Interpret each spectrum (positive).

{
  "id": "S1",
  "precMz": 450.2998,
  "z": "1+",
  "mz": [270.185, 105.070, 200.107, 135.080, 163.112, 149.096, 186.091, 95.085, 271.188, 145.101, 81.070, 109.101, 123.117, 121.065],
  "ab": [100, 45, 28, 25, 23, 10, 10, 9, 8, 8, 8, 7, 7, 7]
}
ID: Main product ions: 270.185 C18H24NO+, 200.107 C13H14NO+, 135.080 C9H11O+, 105.070 C8H9+. Formula only (level 4): ion C29H40NO3+; adduct uncertain. RT 4.8 min.

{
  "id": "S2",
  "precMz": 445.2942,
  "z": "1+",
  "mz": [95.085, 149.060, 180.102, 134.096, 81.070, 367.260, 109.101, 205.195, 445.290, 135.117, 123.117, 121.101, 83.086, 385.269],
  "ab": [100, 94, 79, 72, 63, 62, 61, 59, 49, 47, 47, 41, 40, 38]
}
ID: Peaks explained: 149.060 C9H9O2+, 109.101 C8H13+, 95.085 C7H11+, 81.070 C6H9+. Composition C27H41O5+; not identified further. RT 4.7 min.

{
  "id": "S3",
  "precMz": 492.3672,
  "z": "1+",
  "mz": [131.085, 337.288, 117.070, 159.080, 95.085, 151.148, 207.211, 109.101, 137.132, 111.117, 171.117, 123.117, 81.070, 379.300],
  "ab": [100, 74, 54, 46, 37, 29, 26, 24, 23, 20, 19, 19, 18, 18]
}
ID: Assigned ions: 131.085 C10H11+, 117.070 C9H9+. C29H50NO5+; most likely C29H46O5 as [M+NH4]+. No structure assigned. RT 4.7 min.

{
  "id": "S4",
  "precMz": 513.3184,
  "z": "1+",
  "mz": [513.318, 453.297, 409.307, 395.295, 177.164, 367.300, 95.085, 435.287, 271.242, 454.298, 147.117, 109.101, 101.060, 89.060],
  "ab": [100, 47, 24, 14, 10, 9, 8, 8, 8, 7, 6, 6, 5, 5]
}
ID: Assigned ions: 453.297 C27H42NaO4+, 409.307 C26H42NaO2+, 395.295 C27H39O2+. C29H46NaO6+; most likely C29H46O6 as [M+Na]+. No structure assigned. RT 4.7 min.

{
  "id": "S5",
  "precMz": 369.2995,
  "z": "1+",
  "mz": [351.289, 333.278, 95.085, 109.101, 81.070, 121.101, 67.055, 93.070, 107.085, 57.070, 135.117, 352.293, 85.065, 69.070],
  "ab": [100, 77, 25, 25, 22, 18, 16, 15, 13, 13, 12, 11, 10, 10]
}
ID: Fragment formulas: 351.289 C22H39O3+, 333.278 C22H37O2+, 95.085 C7H11+. Composition C22H41O4+; not identified further. RT 4.6 min.

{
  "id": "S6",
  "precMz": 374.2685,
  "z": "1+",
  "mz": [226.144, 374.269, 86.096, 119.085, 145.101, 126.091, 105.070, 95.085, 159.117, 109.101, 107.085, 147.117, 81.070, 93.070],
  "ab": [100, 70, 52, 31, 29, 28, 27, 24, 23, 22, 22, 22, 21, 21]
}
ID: Assigned ions: 226.144 C12H20NO3+, 86.096 C5H12N+. C23H36NO3+; most likely C23H35NO3 as [M+H]+. No structure assigned. RT 4.6 min.

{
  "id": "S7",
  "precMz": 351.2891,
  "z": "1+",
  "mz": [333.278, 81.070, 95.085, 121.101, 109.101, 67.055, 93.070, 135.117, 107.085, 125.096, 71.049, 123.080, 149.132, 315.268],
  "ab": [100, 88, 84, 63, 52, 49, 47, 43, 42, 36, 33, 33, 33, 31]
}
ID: Main product ions: 333.278 C22H37O2+, 121.101 C9H13+, 95.085 C7H11+, 81.070 C6H9+. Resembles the [M+H]+ spectrum of FA 18:2;O (m/z 297.2424); the precursor differs by +C4H6. Ion C22H39O3+, neutral C22H38O3. Treat the relationship as a lead only. RT 4.6 min.

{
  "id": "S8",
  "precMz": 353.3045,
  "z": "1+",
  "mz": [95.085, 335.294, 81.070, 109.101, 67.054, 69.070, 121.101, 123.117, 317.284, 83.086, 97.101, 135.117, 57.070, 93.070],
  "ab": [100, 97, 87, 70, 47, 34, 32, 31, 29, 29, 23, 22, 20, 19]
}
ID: Fragments: 335.294 C22H39O2+, 95.085 C7H11+. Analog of FA 18:1; mass difference +70.0419, +C4H6O. So [M+H]+ of C22H40O3. The link is tentative. RT 4.7 min.

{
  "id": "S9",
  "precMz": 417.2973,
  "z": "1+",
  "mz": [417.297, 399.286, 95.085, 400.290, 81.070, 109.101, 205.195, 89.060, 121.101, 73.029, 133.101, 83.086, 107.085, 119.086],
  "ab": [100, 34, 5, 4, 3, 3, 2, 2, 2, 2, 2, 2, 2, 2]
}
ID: Fragments: 399.286 C24H40NaO3+, 205.195 C15H25+, 121.101 C9H13+, 109.101 C8H13+, 95.085 C7H11+, 81.070 C6H9+. C24H42NaO4+; most likely C24H42O4 as [M+Na]+. No structure assigned. RT 4.7 min.

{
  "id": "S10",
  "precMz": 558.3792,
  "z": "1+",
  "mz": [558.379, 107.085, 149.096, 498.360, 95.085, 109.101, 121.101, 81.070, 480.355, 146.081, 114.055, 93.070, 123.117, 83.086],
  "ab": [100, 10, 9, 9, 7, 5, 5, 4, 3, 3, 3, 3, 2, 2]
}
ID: Fragments: 149.096 C10H13O+, 107.085 C8H11+, 95.085 C7H11+. C33H52NO6+; most likely C33H51NO6 as [M+H]+. No structure assigned. RT 4.6 min.

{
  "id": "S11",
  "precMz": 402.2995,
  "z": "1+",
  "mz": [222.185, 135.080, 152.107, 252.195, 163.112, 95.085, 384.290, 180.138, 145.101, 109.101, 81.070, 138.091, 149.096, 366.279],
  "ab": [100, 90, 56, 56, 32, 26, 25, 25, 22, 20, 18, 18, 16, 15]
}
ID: Fragment formulas: 222.185 C14H24NO+, 135.080 C9H11O+. Composition C25H40NO3+; not identified further. RT 4.6 min.

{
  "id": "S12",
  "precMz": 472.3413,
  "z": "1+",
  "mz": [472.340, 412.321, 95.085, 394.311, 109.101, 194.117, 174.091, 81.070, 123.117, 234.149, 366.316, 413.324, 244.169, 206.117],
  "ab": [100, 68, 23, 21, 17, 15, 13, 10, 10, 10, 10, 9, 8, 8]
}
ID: Fragments: 412.321 C27H42NO2+, 394.311 C27H40NO+, 109.101 C8H13+, 95.085 C7H11+. Composition C29H46NO4+; not identified further. RT 4.7 min.

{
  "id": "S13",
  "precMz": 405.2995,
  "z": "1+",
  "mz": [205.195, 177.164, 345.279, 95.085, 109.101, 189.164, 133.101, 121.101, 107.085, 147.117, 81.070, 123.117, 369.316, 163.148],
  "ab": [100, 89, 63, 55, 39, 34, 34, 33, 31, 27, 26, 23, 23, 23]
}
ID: Fragment formulas: 345.279 C23H37O2+, 205.195 C15H25+, 177.164 C13H21+. Composition C25H41O4+; not identified further. RT 4.7 min.

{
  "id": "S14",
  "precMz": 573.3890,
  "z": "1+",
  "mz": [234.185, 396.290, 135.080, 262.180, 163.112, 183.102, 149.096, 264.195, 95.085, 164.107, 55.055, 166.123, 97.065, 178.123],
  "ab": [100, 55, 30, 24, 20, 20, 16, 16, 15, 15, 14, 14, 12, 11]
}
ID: Fragment formulas: 396.290 C26H38NO2+, 234.185 C15H24NO+. Composition C33H53N2O6+; not identified further. RT 4.6 min.

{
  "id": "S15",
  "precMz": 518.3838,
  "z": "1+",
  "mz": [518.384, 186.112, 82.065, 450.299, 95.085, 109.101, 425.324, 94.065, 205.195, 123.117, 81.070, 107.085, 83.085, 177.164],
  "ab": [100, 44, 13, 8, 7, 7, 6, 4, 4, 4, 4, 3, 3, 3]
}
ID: Main product ions: 186.112 C9H16NO3+, 95.085 C7H11+, 82.065 C5H8N+. Composition C31H52NO5+; not identified further. RT 4.6 min.

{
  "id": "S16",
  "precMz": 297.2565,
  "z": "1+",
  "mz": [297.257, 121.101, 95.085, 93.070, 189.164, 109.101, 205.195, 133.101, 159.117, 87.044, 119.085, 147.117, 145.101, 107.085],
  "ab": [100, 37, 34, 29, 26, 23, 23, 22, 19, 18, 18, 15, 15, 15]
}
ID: Main product ions: 189.164 C14H21+, 121.101 C9H13+, 95.085 C7H11+, 93.070 C7H9+. Composition C22H33+; not identified further. RT 4.7 min.

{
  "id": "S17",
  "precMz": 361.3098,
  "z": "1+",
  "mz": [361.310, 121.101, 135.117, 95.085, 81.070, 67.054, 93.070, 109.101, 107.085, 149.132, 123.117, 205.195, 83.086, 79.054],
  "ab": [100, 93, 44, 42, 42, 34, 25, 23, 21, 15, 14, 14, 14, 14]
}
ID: Composition C24H41O2+; not identified further. RT 4.5 min.

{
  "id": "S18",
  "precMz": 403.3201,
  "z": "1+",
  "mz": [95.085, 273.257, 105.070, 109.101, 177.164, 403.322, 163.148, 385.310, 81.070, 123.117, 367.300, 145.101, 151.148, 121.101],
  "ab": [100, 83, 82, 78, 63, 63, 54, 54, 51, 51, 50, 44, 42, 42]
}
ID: Peaks explained: 273.257 C20H33+, 177.164 C13H21+, 163.148 C12H19+, 109.101 C8H13+, 105.070 C8H9+, 95.085 C7H11+. Composition C26H43O3+; not identified further. RT 4.7 min.

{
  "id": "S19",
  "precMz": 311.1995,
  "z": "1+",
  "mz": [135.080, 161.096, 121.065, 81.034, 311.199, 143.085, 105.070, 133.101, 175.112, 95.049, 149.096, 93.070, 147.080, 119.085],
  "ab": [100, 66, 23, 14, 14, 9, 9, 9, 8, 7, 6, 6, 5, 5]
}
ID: Fragment formulas: 161.096 C11H13O+, 135.080 C9H11O+. Composition C21H27O2+; not identified further. RT 4.7 min.

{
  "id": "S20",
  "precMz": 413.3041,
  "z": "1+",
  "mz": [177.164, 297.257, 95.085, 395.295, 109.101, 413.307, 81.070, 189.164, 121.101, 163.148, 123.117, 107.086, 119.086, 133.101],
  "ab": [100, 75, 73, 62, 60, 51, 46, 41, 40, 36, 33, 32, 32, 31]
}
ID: Fragment formulas: 297.257 C22H33+, 177.164 C13H21+, 95.085 C7H11+. Composition C27H41O3+; not identified further. RT 4.6 min.

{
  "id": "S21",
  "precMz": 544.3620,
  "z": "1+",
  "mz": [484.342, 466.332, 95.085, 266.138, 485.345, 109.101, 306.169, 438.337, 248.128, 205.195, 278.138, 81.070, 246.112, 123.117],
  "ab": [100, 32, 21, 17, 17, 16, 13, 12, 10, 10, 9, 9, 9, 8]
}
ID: Fragment formulas: 484.342 C30H46NO4+, 466.332 C30H44NO3+, 266.138 C14H20NO4+, 95.085 C7H11+. C32H50NO6+; most likely C32H49NO6 as [M+H]+. No structure assigned. RT 4.7 min.

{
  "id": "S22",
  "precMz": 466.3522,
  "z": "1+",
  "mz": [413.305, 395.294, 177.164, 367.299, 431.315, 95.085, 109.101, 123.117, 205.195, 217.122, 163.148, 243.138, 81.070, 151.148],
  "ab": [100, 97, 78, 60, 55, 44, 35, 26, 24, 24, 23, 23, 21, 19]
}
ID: Fragments: 431.315 C27H43O4+, 413.305 C27H41O3+, 395.294 C27H39O2+, 367.299 C26H39O+, 177.164 C13H21+, 95.085 C7H11+. Composition C27H48NO5+; not identified further. RT 4.6 min.

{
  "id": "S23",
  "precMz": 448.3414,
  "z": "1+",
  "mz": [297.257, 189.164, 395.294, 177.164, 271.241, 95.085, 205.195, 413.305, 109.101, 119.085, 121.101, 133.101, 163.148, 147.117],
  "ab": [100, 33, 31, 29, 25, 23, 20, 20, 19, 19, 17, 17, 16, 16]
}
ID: Main product ions: 395.294 C27H39O2+, 297.257 C22H33+, 189.164 C14H21+. Composition C27H46NO4+; not identified further. RT 4.7 min.

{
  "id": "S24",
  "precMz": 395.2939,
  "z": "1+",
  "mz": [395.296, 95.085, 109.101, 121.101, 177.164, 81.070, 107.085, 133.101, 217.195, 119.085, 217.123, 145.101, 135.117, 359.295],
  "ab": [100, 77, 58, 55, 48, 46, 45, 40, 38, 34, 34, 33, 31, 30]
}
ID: Fragment formulas: 121.101 C9H13+, 109.101 C8H13+, 95.085 C7H11+. Composition C27H39O2+; not identified further. May be an in-source fragment of S23. RT 4.7 min.

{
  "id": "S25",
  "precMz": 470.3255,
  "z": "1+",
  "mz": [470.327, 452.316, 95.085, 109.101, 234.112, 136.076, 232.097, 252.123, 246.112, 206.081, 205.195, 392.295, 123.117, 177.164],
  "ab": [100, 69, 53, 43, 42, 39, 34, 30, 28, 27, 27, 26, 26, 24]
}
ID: Main product ions: 452.316 C29H42NO3+, 95.085 C7H11+. Composition C29H44NO4+; not identified further. RT 4.6 min.

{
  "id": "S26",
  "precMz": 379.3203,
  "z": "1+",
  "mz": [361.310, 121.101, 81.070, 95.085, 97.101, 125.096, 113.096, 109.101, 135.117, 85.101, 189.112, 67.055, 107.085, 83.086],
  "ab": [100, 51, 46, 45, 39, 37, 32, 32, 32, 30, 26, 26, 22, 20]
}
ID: Fragments: 361.310 C24H41O2+, 121.101 C9H13+, 81.070 C6H9+. Composition C24H43O3+; not identified further. RT 4.5 min.

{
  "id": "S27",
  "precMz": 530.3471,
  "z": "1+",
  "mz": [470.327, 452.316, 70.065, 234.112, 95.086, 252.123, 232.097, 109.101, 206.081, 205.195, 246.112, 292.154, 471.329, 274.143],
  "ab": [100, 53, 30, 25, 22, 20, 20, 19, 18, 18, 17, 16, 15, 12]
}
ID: Fragment formulas: 470.327 C29H44NO4+, 452.316 C29H42NO3+, 252.123 C13H18NO4+, 234.112 C13H16NO3+, 95.086 C7H11+, 70.065 C4H8N+. C31H48NO6+; most likely C31H47NO6 as [M+H]+. No structure assigned. RT 4.6 min.

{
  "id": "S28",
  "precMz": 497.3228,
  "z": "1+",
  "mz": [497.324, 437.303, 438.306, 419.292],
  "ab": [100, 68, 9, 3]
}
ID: Peaks explained: 437.303 C27H42NaO3+, 419.292 C27H40NaO2+. C29H46NaO5+; most likely C29H46O5 as [M+Na]+. No structure assigned. RT 4.7 min.

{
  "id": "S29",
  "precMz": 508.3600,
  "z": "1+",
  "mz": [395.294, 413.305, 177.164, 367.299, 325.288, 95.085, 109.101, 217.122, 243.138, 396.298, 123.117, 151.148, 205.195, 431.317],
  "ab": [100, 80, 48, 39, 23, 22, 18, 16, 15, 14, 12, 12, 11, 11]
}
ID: Fragment formulas: 413.305 C27H41O3+, 395.294 C27H39O2+, 367.299 C26H39O+, 325.288 C24H37+, 177.164 C13H21+, 95.085 C7H11+. C29H50NO6+; most likely C29H46O6 as [M+NH4]+. No structure assigned. RT 4.6 min.

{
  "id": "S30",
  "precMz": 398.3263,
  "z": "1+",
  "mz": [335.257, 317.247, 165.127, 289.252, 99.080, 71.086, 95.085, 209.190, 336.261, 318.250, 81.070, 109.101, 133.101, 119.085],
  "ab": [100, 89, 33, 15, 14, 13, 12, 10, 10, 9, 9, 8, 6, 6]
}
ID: Main product ions: 335.257 C21H35O3+, 317.247 C21H33O2+. C23H44NO4+; most likely C23H40O4 as [M+NH4]+. No structure assigned. RT 4.7 min.

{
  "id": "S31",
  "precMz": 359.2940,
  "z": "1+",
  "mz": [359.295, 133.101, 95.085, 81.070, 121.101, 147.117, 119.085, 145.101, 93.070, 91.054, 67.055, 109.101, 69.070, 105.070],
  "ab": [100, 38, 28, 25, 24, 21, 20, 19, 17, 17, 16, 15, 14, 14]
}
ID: Main product ions: 147.117 C11H15+, 133.101 C10H13+, 121.101 C9H13+, 119.085 C9H11+, 95.085 C7H11+, 81.070 C6H9+. Composition C24H39O2+; not identified further. Likely class: Fatty Acyls. RT 4.7 min.

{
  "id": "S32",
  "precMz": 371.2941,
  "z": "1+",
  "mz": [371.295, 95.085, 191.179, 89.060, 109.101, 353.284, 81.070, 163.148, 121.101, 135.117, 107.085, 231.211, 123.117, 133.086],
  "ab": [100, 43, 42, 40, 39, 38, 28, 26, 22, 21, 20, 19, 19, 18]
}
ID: Fragment formulas: 353.284 C25H37O+, 191.179 C14H23+, 109.101 C8H13+, 95.085 C7H11+. Composition C25H39O2+; not identified further. RT 4.7 min.

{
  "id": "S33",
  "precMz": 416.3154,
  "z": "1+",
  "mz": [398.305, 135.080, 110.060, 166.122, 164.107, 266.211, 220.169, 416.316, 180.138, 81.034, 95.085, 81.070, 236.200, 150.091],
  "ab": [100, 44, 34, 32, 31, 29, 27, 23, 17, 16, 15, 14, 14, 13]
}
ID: Peaks explained: 398.305 C26H40NO2+, 135.080 C9H11O+, 110.060 C6H8NO+. Composition C26H42NO3+; not identified further. Likely class: Prenol lipids. RT 4.7 min.

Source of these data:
Source given for the study: environmental samples
Acquired on: Q Exactive
Preparation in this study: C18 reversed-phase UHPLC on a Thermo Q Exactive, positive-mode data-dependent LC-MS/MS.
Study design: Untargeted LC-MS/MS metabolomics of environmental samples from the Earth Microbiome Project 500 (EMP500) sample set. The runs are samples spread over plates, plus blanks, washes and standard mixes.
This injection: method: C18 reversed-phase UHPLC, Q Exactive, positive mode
Title: EMP 500 Metabolomics
Keywords: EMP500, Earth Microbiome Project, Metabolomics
